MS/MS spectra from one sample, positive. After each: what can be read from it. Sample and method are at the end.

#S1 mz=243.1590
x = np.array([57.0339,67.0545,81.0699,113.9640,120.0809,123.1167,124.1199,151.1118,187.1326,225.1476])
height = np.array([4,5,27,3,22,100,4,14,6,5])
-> Formula C13H22O4 ([M+H]+), rings plus double bonds: 3. No structure assigned. Elutes at 253 s.
Assigned peaks: 225.1476 = C13H21O3+ (loss of H2O); 187.1326 = C10H19O3+ (loss of C3H4O); 151.1118 = C10H15O+ (loss of C3H8O3); 123.1167 = C9H15+ (loss of C4H8O4); 81.0699 = C6H9+ (loss of C7H14O4); 67.0545 = C5H7+ (loss of C8H16O4)

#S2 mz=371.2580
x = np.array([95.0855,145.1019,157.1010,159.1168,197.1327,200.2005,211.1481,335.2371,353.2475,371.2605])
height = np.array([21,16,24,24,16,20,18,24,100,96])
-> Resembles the [M+H-2H2O]+ spectrum of Muricholic acid (CC(CCC(=O)O)C1CCC2C3C(O)C(O)C4CC(O)CCC4(C)C3CCC12C, m/z 373.2737); the precursor differs by -H2. 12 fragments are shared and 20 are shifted. That gives C24H35O3+. The scaffold is a hypothesis. Elutes at 258 s.
Assigned peaks: 371.2605 = C24H35O3+ precursor; 353.2475 = C24H33O2+ (loss of H2O); 335.2371 = C24H31O+ (loss of 2 H2O); 211.1481 = C16H19+ (loss of C8H16O3); 197.1327 = C15H17+ (loss of C9H18O3); 159.1168 = C12H15+; 157.1010 = C12H13+; 145.1019 = C11H13+; 95.0855 = C7H11+

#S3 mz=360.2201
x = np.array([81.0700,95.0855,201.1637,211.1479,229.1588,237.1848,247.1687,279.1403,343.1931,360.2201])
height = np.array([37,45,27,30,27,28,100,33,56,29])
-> Best ion formula, uncertain: C18H34NO4S+. Elutes at 260 s.
Assigned peaks: 360.2201 = C18H34NO4S+ precursor; 343.1931 = C18H31O4S+ (loss of NH3); 279.1403 = C16H23O2S+ (loss of C2H11NO2); 247.1687 = C16H23O2+ (loss of C2H11NO2S); 237.1848 = C15H25O2+ (loss of C3H9NO2S); 229.1588 = C16H21O+ (loss of C2H13NO3S); 211.1479 = C16H19+ (loss of C2H15NO4S); 201.1637 = C15H21+ (loss of C3H13NO4S); 95.0855 = C7H11+; 81.0700 = C6H9+

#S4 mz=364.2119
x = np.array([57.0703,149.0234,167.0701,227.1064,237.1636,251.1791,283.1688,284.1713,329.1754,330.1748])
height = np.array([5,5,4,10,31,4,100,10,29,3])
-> Ion C20H30NO5+, likely [M+NH4]+ of C20H26O5; structure open. Likely class: Prenol lipids. Elutes at 267 s.
Assigned peaks: 329.1754 = C20H25O4+ (loss of H2O + NH3); 283.1688 = C19H23O2+ (loss of CH7NO3); 251.1791 = C19H23+ (loss of CH7NO5); 237.1636 = C18H21+ (loss of C2H9NO5); 149.0234 = C8H5O3+; 57.0703 = C4H9+
Chance of each structure for C20H26O5 [M+NH4]+: 0.08 CC(C(=O)O)c1ccc2c(c1)C(O)CC1C(C)(C(=O)O)CCCC21C (in silico); 0.05 CC(CO)c1ccc2c(c1)C(=O)CC1C(C)(C(=O)O)CCC(O)C21C; 0.87 not listed

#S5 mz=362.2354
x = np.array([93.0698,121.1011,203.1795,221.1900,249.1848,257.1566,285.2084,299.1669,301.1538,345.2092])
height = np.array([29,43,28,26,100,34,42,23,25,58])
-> Best ion formula, uncertain: C18H36NO4S+. Elutes at 272 s.
Assigned peaks: 345.2092 = C18H33O4S+ (loss of NH3); 299.1669 = C16H27O3S+ (loss of C2H9NO); 257.1566 = C14H25O2S+ (loss of C4H11NO2); 249.1848 = C16H25O2+ (loss of C2H11NO2S); 221.1900 = C15H25O+ (loss of C3H11NO3S); 203.1795 = C15H23+ (loss of C3H13NO4S); 121.1011 = C9H13+; 93.0698 = C7H9+

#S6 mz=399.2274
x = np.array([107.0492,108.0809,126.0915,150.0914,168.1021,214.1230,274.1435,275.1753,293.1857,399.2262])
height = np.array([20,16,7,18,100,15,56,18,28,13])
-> Ion C23H31N2O4+, likely [M+H]+ of C23H30N2O4; structure open. Elutes at 277 s.
Assigned peaks: 399.2262 = C23H31N2O4+ precursor; 293.1857 = C16H25N2O3+ (loss of C7H6O); 275.1753 = C16H23N2O2+ (loss of C7H8O2); 274.1435 = C16H20NO3+ (loss of C7H11NO); 214.1230 = C14H16NO+ (loss of C9H15NO3); 168.1021 = C9H14NO2+; 150.0914 = C9H12NO+; 126.0915 = C7H12NO+; 108.0809 = C7H10N+; 107.0492 = C7H7O+

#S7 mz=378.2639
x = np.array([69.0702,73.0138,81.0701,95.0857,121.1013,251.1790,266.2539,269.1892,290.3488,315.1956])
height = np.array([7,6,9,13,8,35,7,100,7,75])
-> Ion C22H36NO4+, likely [M+NH4]+ of C22H32O4; structure open. Likely class: Prenol lipids. Elutes at 278 s.
Assigned peaks: 315.1956 = C20H27O3+ (loss of C2H9NO); 269.1892 = C19H25O+ (loss of C3H11NO3); 251.1790 = C19H23+ (loss of C3H13NO4); 121.1013 = C9H13+; 95.0857 = C7H11+; 81.0701 = C6H9+; 69.0702 = C5H9+

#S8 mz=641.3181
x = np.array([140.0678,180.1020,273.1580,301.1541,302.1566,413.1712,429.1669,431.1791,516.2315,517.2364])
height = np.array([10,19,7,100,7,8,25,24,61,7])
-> No confident match or formula. Elutes at 296 s.

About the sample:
Organism or sample type: Mus musculus
Mass spectrometer: Q Exactive
Preparation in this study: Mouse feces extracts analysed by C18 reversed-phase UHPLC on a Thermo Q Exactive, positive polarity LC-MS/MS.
Genotype: wild type
Material: feces
Medium: high-fat diet
Title: SEED - Fpr1
Keywords: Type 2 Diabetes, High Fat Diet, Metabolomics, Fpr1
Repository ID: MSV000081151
